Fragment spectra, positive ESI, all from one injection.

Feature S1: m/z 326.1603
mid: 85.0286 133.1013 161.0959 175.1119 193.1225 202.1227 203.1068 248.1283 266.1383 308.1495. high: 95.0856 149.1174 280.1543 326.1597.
Ion C16H24NO6+, likely [M+H]+ of C16H23NO6; structure open. Class: Carboxylic acids and derivatives. RT 4.4 min.
Peaks: 85.0286 C4H5O2+ | 95.0856 C7H11+ | 133.1013 C10H13+ loss of C6H11NO6 | 149.1174 C7H17O3+ loss of C9H7NO3 | 161.0959 C11H13O+ loss of C5H11NO5 | 175.1119 C12H15O+ loss of C4H9NO5 | 193.1225 C12H17O2+ loss of C4H7NO4 | 202.1227 C13H16NO+ loss of C3H8O5 | 203.1068 C13H15O2+ loss of C3H9NO4 | 248.1283 C14H18NO3+ loss of C2H6O3 | 266.1383 C14H20NO4+ loss of C2H4O2 | 280.1543 C15H22NO4+ loss of CH2O2 | 308.1495 C16H22NO5+ loss of H2O | 326.1597 C16H24NO6+ precursor

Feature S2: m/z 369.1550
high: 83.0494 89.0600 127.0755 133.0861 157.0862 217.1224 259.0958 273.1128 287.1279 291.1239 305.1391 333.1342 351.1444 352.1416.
Ion C18H25O8+, likely [M+H]+ of C18H24O8; structure open. RT 4.4 min.
Peaks: 83.0494 C5H7O+ | 89.0600 C4H9O2+ | 127.0755 C7H11O2+ | 133.0861 C6H13O3+ | 157.0862 C8H13O3+ | 217.1224 C14H17O2+ loss of C4H8O6 | 259.0958 C15H15O4+ loss of C3H10O4 | 273.1128 C16H17O4+ loss of C2H8O4 | 287.1279 C17H19O4+ loss of CH6O4 | 305.1391 C17H21O5+ loss of CH2O2 + H2O | 333.1342 C18H21O6+ loss of 2 H2O | 351.1444 C18H23O7+ loss of H2O

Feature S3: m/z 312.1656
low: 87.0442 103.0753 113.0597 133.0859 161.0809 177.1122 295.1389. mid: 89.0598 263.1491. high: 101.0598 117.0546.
Ion C12H26NO8+, likely [M+NH4]+ of C12H22O8; structure open. RT 4.5 min.
Peaks: 89.0598 C4H9O2+ | 101.0598 C5H9O2+ | 103.0753 C5H11O2+ | 113.0597 C6H9O2+ loss of C6H17NO6 | 117.0546 C5H9O3+ loss of C7H17NO5 | 133.0859 C6H13O3+ loss of C6H13NO5 | 161.0809 C7H13O4+ loss of C5H13NO4 | 177.1122 C8H17O4+ loss of C4H9NO4

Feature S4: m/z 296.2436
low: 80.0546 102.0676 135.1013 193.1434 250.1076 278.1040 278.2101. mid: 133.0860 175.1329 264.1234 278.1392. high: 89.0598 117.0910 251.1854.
Ion C14H34NO5+, likely [M+NH4]+ of C14H30O5; structure open. RT 4.6 min.
Peaks: 89.0598 C4H9O2+ | 117.0910 C6H13O2+ loss of C8H21NO3 | 133.0860 C6H13O3+ loss of C8H21NO2 | 135.1013 C6H15O3+ loss of C8H19NO2 | 193.1434 C9H21O4+ loss of C5H13NO | 251.1854 C12H27O5+ loss of C2H7N

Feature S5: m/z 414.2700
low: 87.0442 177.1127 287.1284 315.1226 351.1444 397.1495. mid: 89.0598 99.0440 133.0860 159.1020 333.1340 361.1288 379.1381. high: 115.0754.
Ion C18H40NO9+, likely [M+NH4]+ of C18H36O9; structure open. RT 4.6 min.
Peaks: 87.0442 C4H7O2+ | 89.0598 C4H9O2+ | 99.0440 C5H7O2+ | 115.0754 C6H11O2+ | 133.0860 C6H13O3+ | 159.1020 C8H15O3+ | 177.1127 C8H17O4+
Structure candidates for C18H36O9 [M+NH4]+, most likely first: C=COCCOCCOCCOCCOCCOCCOCCOCCO (0.23) | something else (0.77)

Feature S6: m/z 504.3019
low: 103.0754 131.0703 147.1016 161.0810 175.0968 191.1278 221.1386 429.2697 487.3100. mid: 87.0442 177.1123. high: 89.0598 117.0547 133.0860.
Ion C21H46NO12+, likely [M+NH4]+ of C21H42O12; structure open. Class: Carboxylic acids and derivatives. RT 4.8 min.
Peaks: 87.0442 C4H7O2+ | 89.0598 C4H9O2+ | 103.0754 C5H11O2+ | 117.0547 C5H9O3+ | 131.0703 C6H11O3+ | 133.0860 C6H13O3+ | 147.1016 C7H15O3+ | 161.0810 C7H13O4+ | 177.1123 C8H17O4+
Structure candidates for C21H42O12 [M+NH4]+, most likely first: O=C(O)CCOCCOCCOCCOCCOCCOCCOCCOCCOCCO (0.15) | COC(=O)COCCOCCOCCOCCOCCOCCOCCOCCOCCO (0.07) | something else (0.78)

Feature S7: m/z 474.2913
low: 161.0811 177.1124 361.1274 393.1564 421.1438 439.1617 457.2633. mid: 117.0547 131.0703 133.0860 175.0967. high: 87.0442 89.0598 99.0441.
Ion C20H44NO11+, likely [M+NH4]+ of C20H40O11; structure open. RT 4.9 min.
Peaks: 87.0442 C4H7O2+ | 89.0598 C4H9O2+ | 99.0441 C5H7O2+ | 117.0547 C5H9O3+ | 131.0703 C6H11O3+ | 133.0860 C6H13O3+ | 161.0811 C7H13O4+ | 175.0967 C8H15O4+ | 177.1124 C8H17O4+ | 457.2633 C20H41O11+ loss of NH3
Structure candidates for C20H40O11 [M+NH4]+, most likely first: COC(=O)CCOCCOCCOCCOCCOCCOCCOCCOCCO (0.45) | something else (0.55)

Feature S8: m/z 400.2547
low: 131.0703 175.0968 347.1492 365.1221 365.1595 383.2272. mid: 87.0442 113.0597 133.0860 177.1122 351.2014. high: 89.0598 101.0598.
Ion C17H38NO9+, likely [M+NH4]+ of C17H34O9; structure open. RT 5.0 min.
Peaks: 87.0442 C4H7O2+ | 89.0598 C4H9O2+ | 101.0598 C5H9O2+ | 113.0597 C6H9O2+ | 133.0860 C6H13O3+ | 177.1122 C8H17O4+ | 351.2014 C16H31O8+ loss of CH7NO

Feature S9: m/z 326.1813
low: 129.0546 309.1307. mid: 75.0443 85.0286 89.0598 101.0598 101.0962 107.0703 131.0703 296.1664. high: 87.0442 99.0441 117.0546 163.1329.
Ion C13H28NO8+, likely [M+NH4]+ of C13H24O8; structure open. RT 5.0 min.
Peaks: 75.0443 C3H7O2+ | 85.0286 C4H5O2+ | 87.0442 C4H7O2+ | 89.0598 C4H9O2+ | 99.0441 C5H7O2+ | 101.0598 C5H9O2+ | 101.0962 C6H13O+ | 107.0703 C4H11O3+ | 117.0546 C5H9O3+ | 129.0546 C6H9O3+ loss of C7H19NO5 | 131.0703 C6H11O3+ loss of C7H17NO5 | 163.1329 C8H19O3+ loss of C5H9NO5

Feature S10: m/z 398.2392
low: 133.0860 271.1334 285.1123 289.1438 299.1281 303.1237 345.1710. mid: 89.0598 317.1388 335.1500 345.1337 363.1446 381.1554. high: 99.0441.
Ion C17H36NO9+, likely [M+NH4]+ of C17H32O9; structure open. RT 5.0 min.
Peaks: 89.0598 C4H9O2+ | 99.0441 C5H7O2+ | 133.0860 C6H13O3+
Structure candidates for C17H32O9 [M+NH4]+, most likely first: C=CC(=O)OCCOCCOCCOCCOCCOCCOCCO (0.44) | something else (0.56)

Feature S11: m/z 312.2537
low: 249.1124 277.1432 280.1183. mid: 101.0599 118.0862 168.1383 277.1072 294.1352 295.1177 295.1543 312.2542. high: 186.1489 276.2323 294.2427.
Ion C18H34NO3+, likely [M+H]+ of C18H33NO3; structure open. RT 5.1 min.
Peaks: 101.0599 C5H9O2+ | 118.0862 C5H12NO2+ loss of C13H22O | 168.1383 C10H18NO+ loss of C8H16O2 | 186.1489 C10H20NO2+ loss of C8H14O | 276.2323 C18H30NO+ loss of 2 H2O | 294.2427 C18H32NO2+ loss of H2O | 312.2542 C18H34NO3+ precursor

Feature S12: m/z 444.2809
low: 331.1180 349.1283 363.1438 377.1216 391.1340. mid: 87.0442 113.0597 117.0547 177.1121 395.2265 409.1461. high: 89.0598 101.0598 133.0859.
Ion C19H42NO10+, likely [M+NH4]+ of C19H38O10; structure open. RT 5.2 min.
Peaks: 87.0442 C4H7O2+ | 89.0598 C4H9O2+ | 101.0598 C5H9O2+ | 113.0597 C6H9O2+ | 117.0547 C5H9O3+ | 133.0859 C6H13O3+ | 177.1121 C8H17O4+ | 395.2265 C18H35O9+ loss of CH7NO
Structure candidates for C19H38O10 [M+NH4]+, most likely first: COC(=O)CCCOCCOCCOCCOCCOCCOCCOCCO (in silico) (0.07) | CCOC(=O)CCOCCOCCOCCOCCOCCOCCOCCO (0.06) | something else (0.87)

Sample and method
Source given for the study: environmental samples
Instrument: Q Exactive
Preparation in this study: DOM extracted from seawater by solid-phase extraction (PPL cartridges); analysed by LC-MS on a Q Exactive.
Extract: solid-phase extraction (PPL)
Material: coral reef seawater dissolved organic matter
Method: Q Exactive LC-MS
Setting: coral reef
Title: DOM - Curacao Coral Reef
Accession: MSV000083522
